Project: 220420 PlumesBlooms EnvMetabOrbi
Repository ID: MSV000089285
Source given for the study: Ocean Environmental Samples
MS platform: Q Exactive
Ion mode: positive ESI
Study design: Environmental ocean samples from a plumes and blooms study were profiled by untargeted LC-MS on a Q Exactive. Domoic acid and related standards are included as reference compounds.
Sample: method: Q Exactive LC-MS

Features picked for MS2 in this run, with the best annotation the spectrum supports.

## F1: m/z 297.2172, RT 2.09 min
strong (>30%): 114.091 [C6H12NO+ (loss of C10H17NO2)] 297.218 [C16H29N2O3+ precursor]
medium (5-30%): 81.070 [C6H9+] 93.070 [C7H9+] 121.101 [C9H13+ (loss of C7H16N2O3)] 123.117 [C9H15+ (loss of C7H14N2O3)] 148.112 [C10H14N+ (loss of C6H15NO3)] 149.096 [C10H13O+ (loss of C6H16N2O2)] 166.123 [C10H16NO+ (loss of C6H13NO2)] 184.133 [C10H18NO2+ (loss of C6H11NO)] 279.098 279.135 280.120
weak (<5%): 95.086 96.081 107.085 109.101 131.086 137.096 142.123 [C8H16NO+ (loss of C8H13NO2)] 167.107 261.123
Call: Level 4: C16H28N2O3 | [M+H]+.

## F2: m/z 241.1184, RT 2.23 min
strong (>30%): 153.091 [C9H13O2+ (loss of C2H4N2O2)] 223.108 [C11H15N2O3+ (loss of H2O)] 241.119 [C11H17N2O4+ precursor]
medium (5-30%): 89.060 [C4H9O2+ (loss of C7H8N2O2)] 124.076 [C7H10NO+ (loss of C4H7NO3)] 130.086 [C6H12NO2+ (loss of C5H5NO2)] 135.081 [C9H11O+ (loss of C2H6N2O3)] 149.071 [C8H9N2O+ (loss of C3H8O3)] 151.087 [C8H11N2O+ (loss of C3H6O3)] 163.087 [C9H11N2O+ (loss of C2H6O3)] 178.086 [C10H12NO2+ (loss of CH5NO2)] 181.098 [C9H13N2O2+ (loss of C2H4O2)] 182.081 [C9H12NO3+ (loss of C2H5NO)] 195.114 [C10H15N2O2+ (loss of CH2O2)] 196.097 [C10H14NO3+ (loss of CH3NO)] 199.108 [C9H15N2O3+ (loss of C2H2O)] 205.084 208.085 [C10H12N2O3+•] 209.093 [C10H13N2O3+ (loss of CH4O)] 211.108 [C10H15N2O3+ (loss of CH2O)] 223.141 224.092 [C11H14NO4+ (loss of NH3)]
Call: C11H17N2O4+; most likely C11H16N2O4 as [M+H]+. No structure assigned. Estimated probability 0.85.

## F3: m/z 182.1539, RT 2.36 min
strong (>30%): 81.070 [C6H9+ (loss of C5H11NO)] 123.117 [C9H15+ (loss of C2H5NO)] 133.101 [C10H13+ (loss of CH7NO)] 182.154 [C11H20NO+ precursor]
medium (5-30%): 91.054 [C7H7+ (loss of C4H13NO)] 93.070 [C7H9+ (loss of C4H11NO)] 105.070 [C8H9+ (loss of C3H11NO)] 107.086 [C8H11+ (loss of C3H9NO)] 151.112 [C10H15O+ (loss of CH5N)] 164.107
weak (<5%): 79.054 [C6H7+ (loss of C5H13NO)] 84.081 95.085 [C7H11+ (loss of C4H9NO)] 108.081 109.101 [C8H13+ (loss of C3H7NO)] 122.060 136.076 140.071 140.107 [C8H14NO+ (loss of C3H6)] 154.086 164.070 164.143 [C11H18N+ (loss of H2O)]
Call: The ion is C11H20NO+. Estimated probability 1.00.

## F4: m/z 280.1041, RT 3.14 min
strong (>30%): 136.062 [C5H6N5+ (loss of C6H8O4)] 188.057 [C8H6N5O+ (loss of C3H8O3)] 220.083 [C9H10N5O2+ (loss of C2H4O2)] 280.104 [C11H14N5O4+ precursor]
medium (5-30%): 113.023 [C5H5O3+ (loss of C6H9N5O)] 181.097 [C9H13N2O2+ (loss of C2HN3O2)] 206.067 [C8H8N5O2+ (loss of C3H6O2)] 248.076 262.107
weak (<5%): 145.050 160.062 202.086 216.051 234.112 262.143
Call: C11H14N5O4+; most likely C11H13N5O4 as [M+H]+. No structure assigned. Estimated probability 0.97.
Ranked candidates for C11H13N5O4 [M+H]+: COC(=O)CC(Nc1ncnc2nc[nH]c12)C(=O)OC (in silico), p=0.17; other, p=0.83

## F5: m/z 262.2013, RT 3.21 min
strong (>30%): 262.201 [C13H28NO4+ precursor]
medium (5-30%): 88.076 244.191 [C13H26NO3+ (loss of H2O)]
weak (<5%): 93.070 97.065 97.101 102.091 106.086 125.096 [C8H13O+ (loss of C5H15NO3)] 141.054 [C7H9O3+ (loss of C6H19NO)] 167.071 181.086 182.154 199.097 200.164 209.081 209.117 226.181 227.092 227.127 234.096 245.103
Call: Best ion formula, uncertain: C13H28NO4+. Estimated probability 0.89.
